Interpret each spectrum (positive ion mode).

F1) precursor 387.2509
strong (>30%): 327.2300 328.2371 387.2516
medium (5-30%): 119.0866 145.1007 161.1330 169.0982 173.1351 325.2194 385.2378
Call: C22H36NaO4+; most likely C22H36O4 as [M+Na]+. No structure assigned. Class: Prenol lipids. Confidence 0.95. Retention 424 s.
Fragment ions: 119.0866 = C9H11+; 145.1007 = C11H13+; 161.1330 = C12H17+; 327.2300 = C20H32NaO2+ (C2H4O2 lost); 387.2516 = C22H36NaO4+ precursor

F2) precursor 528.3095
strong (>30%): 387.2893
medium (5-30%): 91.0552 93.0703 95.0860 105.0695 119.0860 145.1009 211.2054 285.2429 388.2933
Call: LPE 22:5, C27H46NO7P, [M+H]+; lysophosphatidylethanolamine by its class-specific fragments. Retention 399 s.
Fragment ions: 91.0552 = C7H7+; 93.0703 = C7H9+; 95.0860 = C7H11+; 105.0695 = C8H9+; 119.0860 = C9H11+; 145.1009 = C11H13+; 211.2054 = C14H27O+; 285.2429 = C17H33O3+; 387.2893 = C25H39O3+ (C2H8NO4P lost)

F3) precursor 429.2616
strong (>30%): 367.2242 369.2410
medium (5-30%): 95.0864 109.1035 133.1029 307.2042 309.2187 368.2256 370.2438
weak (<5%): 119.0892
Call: C24H38NaO5+; most likely C24H38O5 as [M+Na]+. No structure assigned. Confidence 0.94. Retention 438 s.
Fragment ions: 95.0864 = C7H11+; 307.2042 = C20H28NaO+ (C4H10O4 lost); 369.2410 = C22H34NaO3+ (C2H4O2 lost)

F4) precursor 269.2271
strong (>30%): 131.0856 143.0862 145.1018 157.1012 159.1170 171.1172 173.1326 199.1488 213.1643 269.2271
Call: Composition C20H29+; not identified further. Confidence 0.95. Retention 414 s.
Fragment ions: 131.0856 = C10H11+ (C10H18 lost); 143.0862 = C11H11+ (C9H18 lost); 145.1018 = C11H13+ (C9H16 lost); 157.1012 = C12H13+ (C8H16 lost); 159.1170 = C12H15+ (C8H14 lost); 171.1172 = C13H15+ (C7H14 lost); 173.1326 = C13H17+ (C7H12 lost); 199.1488 = C15H19+ (C5H10 lost); 213.1643 = C16H21+ (C4H8 lost); 269.2271 = C20H29+ precursor

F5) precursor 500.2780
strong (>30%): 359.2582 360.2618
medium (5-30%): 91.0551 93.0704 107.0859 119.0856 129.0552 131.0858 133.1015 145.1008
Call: Level 3: LPE 20:5 | C25H42NO7P | [M+H]+. Retention 373 s.
Fragment ions: 91.0551 = C7H7+; 93.0704 = C7H9+; 107.0859 = C8H11+; 119.0856 = C9H11+; 129.0552 = C6H9O3+; 131.0858 = C10H11+; 133.1015 = C10H13+; 145.1008 = C11H13+; 359.2582 = C23H35O3+ (C2H8NO4P lost)

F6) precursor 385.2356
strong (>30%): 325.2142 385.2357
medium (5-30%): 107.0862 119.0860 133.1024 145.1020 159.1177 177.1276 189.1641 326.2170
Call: Level 4: C22H34O4 | [M+Na]+. Retention 398 s.
Fragment ions: 107.0862 = C8H11+; 119.0860 = C9H11+; 133.1024 = C10H13+; 145.1020 = C11H13+; 159.1177 = C12H15+; 177.1276 = C12H17O+; 189.1641 = C14H21+ (C8H13NaO4 lost); 325.2142 = C20H30NaO2+ (C2H4O2 lost); 385.2357 = C22H34NaO4+ precursor

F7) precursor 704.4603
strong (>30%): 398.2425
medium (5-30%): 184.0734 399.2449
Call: Unassigned. Retention 369 s.

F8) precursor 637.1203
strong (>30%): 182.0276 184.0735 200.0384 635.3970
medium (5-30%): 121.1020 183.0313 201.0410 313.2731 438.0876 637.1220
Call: No confident match or formula. Retention 404 s.

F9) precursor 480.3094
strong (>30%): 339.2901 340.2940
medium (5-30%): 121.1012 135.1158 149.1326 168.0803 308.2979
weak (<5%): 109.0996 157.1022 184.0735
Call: lysophosphatidylethanolamine; LPE 18:1; C23H46NO7P; [M+H]+. Retention 409 s.
Fragment ions: 121.1012 = C9H13+; 149.1326 = C11H17+; 157.1022 = C12H13+; 168.0803 = C12H10N+; 339.2901 = C21H39O3+ (C2H8NO4P lost)

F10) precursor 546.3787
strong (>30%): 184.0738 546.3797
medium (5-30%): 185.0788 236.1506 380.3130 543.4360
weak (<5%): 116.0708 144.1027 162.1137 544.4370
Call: lyso-DGTS or lyso-DGTA betaine lipid; LDGTS 22:6; C32H51NO6; [M+H]+. The chain is known only by its carbons and double bonds. Retention 387 s.
Fragment ions: 116.0708 = C5H10NO2+; 144.1027 = C7H14NO2+; 162.1137 = C7H16NO3+; 236.1506 = C10H22NO5+; 546.3797 = C32H52NO6+ precursor

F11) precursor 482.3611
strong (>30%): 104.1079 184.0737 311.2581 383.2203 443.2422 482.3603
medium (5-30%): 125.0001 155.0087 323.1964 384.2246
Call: Unassigned. Retention 421 s.

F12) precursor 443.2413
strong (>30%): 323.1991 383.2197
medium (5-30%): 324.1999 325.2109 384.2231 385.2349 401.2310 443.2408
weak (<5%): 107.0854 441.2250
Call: C24H36NaO6+; most likely C24H36O6 as [M+Na]+. No structure assigned. Class: Prenol lipids. Confidence 0.96. Retention 417 s.
Fragment ions: 107.0854 = C8H11+; 323.1991 = C20H28NaO2+ (C4H8O4 lost); 383.2197 = C22H32NaO4+ (C2H4O2 lost); 385.2349 = C22H34NaO4+ (C2H2O2 lost); 401.2310 = C22H34NaO5+ (C2H2O lost); 443.2408 = C24H36NaO6+ precursor

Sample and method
Species: Kyphosus
Mass spectrometer: maXis
Preparation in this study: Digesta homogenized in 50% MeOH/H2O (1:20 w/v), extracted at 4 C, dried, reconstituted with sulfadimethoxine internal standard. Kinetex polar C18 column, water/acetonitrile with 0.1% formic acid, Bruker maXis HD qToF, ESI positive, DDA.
This injection: method: polar C18, ESI positive, DDA, maXis HD; extract: 50% MeOH/H2O; material: gut digesta; gut section: stomach
Study: Fishgut Samples from Kona June 2019
Accession: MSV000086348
